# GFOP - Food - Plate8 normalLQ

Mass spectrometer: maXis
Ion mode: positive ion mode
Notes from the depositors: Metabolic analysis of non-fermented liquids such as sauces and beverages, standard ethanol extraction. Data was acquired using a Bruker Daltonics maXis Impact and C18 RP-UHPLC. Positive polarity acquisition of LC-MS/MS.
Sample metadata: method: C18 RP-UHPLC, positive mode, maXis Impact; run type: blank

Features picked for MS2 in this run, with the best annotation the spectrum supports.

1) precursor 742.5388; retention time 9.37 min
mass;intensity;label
95.0875;4;
123.1165;3;
184.0732;87;
185.0773;5;
263.2380;7;C18H31O+
265.2523;6;C18H33O+
306.2782;5;C20H36NO+
308.2923;2;
337.2740;4;C21H37O3+
339.2877;3;
575.5031;18;C37H67O4+
576.5054;7;
599.5032;10;C39H67O4+
600.5076;4;
601.5193;100;C39H69O4+
602.5214;47;
603.5264;10;
739.5061;3;
What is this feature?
Ion formula C41H77NO8P+; adduct and structure open. Likely class: Glycerophospholipids. Estimated probability 0.99.

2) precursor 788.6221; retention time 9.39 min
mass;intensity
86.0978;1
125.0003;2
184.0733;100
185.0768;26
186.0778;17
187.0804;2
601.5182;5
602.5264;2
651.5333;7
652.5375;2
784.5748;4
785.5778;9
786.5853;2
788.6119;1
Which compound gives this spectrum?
Ion C44H87NO8P+, likely [M+H]+ of C44H86NO8P; structure open. Likely class: Glycerophospholipids. Estimated probability 0.94.

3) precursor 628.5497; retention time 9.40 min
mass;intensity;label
95.0845;13;C7H11+
99.0809;13;C6H11O+
127.1129;19;
155.1440;22;
183.1735;25;C12H23O+
327.2526;32;C19H35O4+
355.2853;100;C21H39O4+
356.2876;24;
383.3143;67;C23H43O4+
384.3204;14;
411.3456;66;C25H47O4+
412.3497;19;
439.3763;56;C27H51O4+
440.3828;12;
467.4085;56;C29H55O4+
468.4084;23;
495.4407;68;C31H59O4+
496.4425;22;
Best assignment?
Lipid: TG 34:0 (C37H70O6, [M+NH4]+). Sum composition; the individual chains are not resolved.

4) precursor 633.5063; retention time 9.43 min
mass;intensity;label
183.1732;4;
327.2538;3;C19H35O4+
355.2847;11;C21H39O4+
356.2886;4;
377.2634;6;
383.3122;6;C21H44NaO4+
405.2979;3;C23H42NaO4+
411.3526;6;
412.3479;3;
433.3308;3;C25H46NaO4+
439.3789;6;C27H51O4+
461.3627;3;C27H50NaO4+
467.4135;3;
468.4160;3;
495.4400;11;
496.4419;3;
517.4202;4;C31H58NaO4+
633.5077;100;C37H70NaO6+ (precursor)
What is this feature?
Ion C37H70NaO6+, likely [M+Na]+ of C37H70O6; structure open. Likely class: Glycerolipids. Estimated probability 0.95.

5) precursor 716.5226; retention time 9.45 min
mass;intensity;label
81.0713;1;
95.0866;2;
109.1018;2;
123.1171;2;
137.1329;2;
184.0733;35;
185.0768;2;
239.2370;5;C16H31O+
245.2267;1;
263.2370;5;C18H31O+
282.2795;1;
306.2793;5;C20H36NO+
307.2823;1;
313.2743;3;
337.2739;3;
575.5036;100;C37H67O4+
576.5067;43;
577.5101;8;
What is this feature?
Ion formula C39H75NO8P+; adduct and structure open. Likely class: Glycerophospholipids. Estimated probability 1.00.

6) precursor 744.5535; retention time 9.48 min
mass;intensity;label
95.0867;1;
124.9999;2;
184.0735;100;
185.0767;7;
263.2370;2;
265.2525;2;
306.2797;2;
308.2949;1;
337.2744;1;
339.2892;1;
601.5198;43;C39H69O4+
602.5228;20;
603.5261;4;
744.5544;10;C41H79NO8P+ (precursor)
What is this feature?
Ion formula C41H79NO8P+; adduct and structure open. Likely class: Glycerophospholipids. Estimated probability 0.99.

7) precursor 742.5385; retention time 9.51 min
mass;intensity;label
95.0867;2;
109.1019;2;
123.1169;2;
125.0002;2;
135.1168;2;
149.1327;1;
184.0735;94;
185.0766;5;
263.2368;4;
265.2523;5;C18H33O+
306.2789;4;
308.2945;2;
337.2734;3;
339.2888;3;
601.5193;100;C39H69O4+
602.5226;46;
603.5256;9;
740.5593;1;
Best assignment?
Ion formula C41H77NO8P+; adduct and structure open. Likely class: Glycerophospholipids. Estimated probability 0.99.

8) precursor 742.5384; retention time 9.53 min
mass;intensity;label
95.0862;2;
109.1019;2;
121.1015;2;
123.1174;2;
135.1166;2;
184.0734;35;
185.0764;2;
247.2417;1;
263.2367;4;C18H31O+
265.2524;5;C18H33O+
306.2791;4;
308.2950;2;
337.2736;3;
339.2886;3;
601.5191;100;C39H69O4+
602.5225;47;
603.5252;9;
604.5297;1;
Which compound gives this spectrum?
Ion formula C41H77NO8P+; adduct and structure open. Likely class: Glycerophospholipids. Estimated probability 0.99.

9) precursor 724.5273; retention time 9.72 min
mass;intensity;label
119.0856;3;
121.1009;3;
133.1014;3;
146.9821;7;
184.0735;100;
185.0767;5;
203.1788;7;C15H23+
266.2848;6;C18H36N+
279.2695;9;C19H35O+
330.2799;4;
361.2739;60;C23H37O3+
362.2776;17;
364.2615;12;
523.4791;3;
545.4530;3;
583.5065;8;C39H67O3+
584.5126;4;
669.4473;3;
Identity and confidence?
Ion formula C41H75NO7P+; adduct and structure open. Likely class: Glycerophospholipids. Estimated probability 0.99.

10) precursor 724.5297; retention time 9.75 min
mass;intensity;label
119.0871;3;
135.1176;3;
146.9823;6;
184.0733;100;
185.0761;5;
203.1796;4;C15H23+
266.2842;5;C18H36N+
279.2683;6;C19H35O+
330.2786;3;
361.2737;47;C23H37O3+
362.2787;13;
364.2610;10;C18H39NO4P+
438.2966;2;
523.4738;3;
545.4554;2;
583.5080;6;C39H67O3+
584.5096;3;
669.4489;3;
Annotation?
Ion formula C41H75NO7P+; adduct and structure open. Likely class: Glycerophospholipids. Estimated probability 0.99.

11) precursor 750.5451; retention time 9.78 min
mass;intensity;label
146.9819;10;
184.0737;100;
185.0770;5;
266.2850;4;C18H36N+
279.2673;8;C19H35O+
361.2743;19;C23H37O3+
362.2757;5;
364.2620;11;
387.2895;80;C25H39O3+
388.2926;22;
390.2766;5;C20H41NO4P+
549.4911;4;
571.4715;5;C37H63O4+
575.5049;5;C37H67O4+
576.5087;4;
609.5239;10;C41H69O3+
610.5275;6;
695.4622;6;
Best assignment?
Ion formula C43H77NO7P+; adduct and structure open. Likely class: Glycerophospholipids. Estimated probability 1.00.

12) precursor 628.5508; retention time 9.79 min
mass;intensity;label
85.1020;7;C6H13+
95.0871;9;
99.0813;10;C6H11O+
109.1017;11;C8H13+
183.1746;22;C12H23O+
211.2073;11;
327.2534;36;C19H35O4+
355.2840;93;C21H39O4+
356.2897;24;
383.3170;54;C23H43O4+
384.3189;10;
411.3476;57;C25H47O4+
412.3503;21;
439.3829;23;
440.3791;10;
467.4037;8;
495.4415;100;C31H59O4+
496.4458;33;
What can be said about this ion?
Level 3: TG 34:0 | C37H70O6 | [M+NH4]+. Sum composition; the individual chains are not resolved.
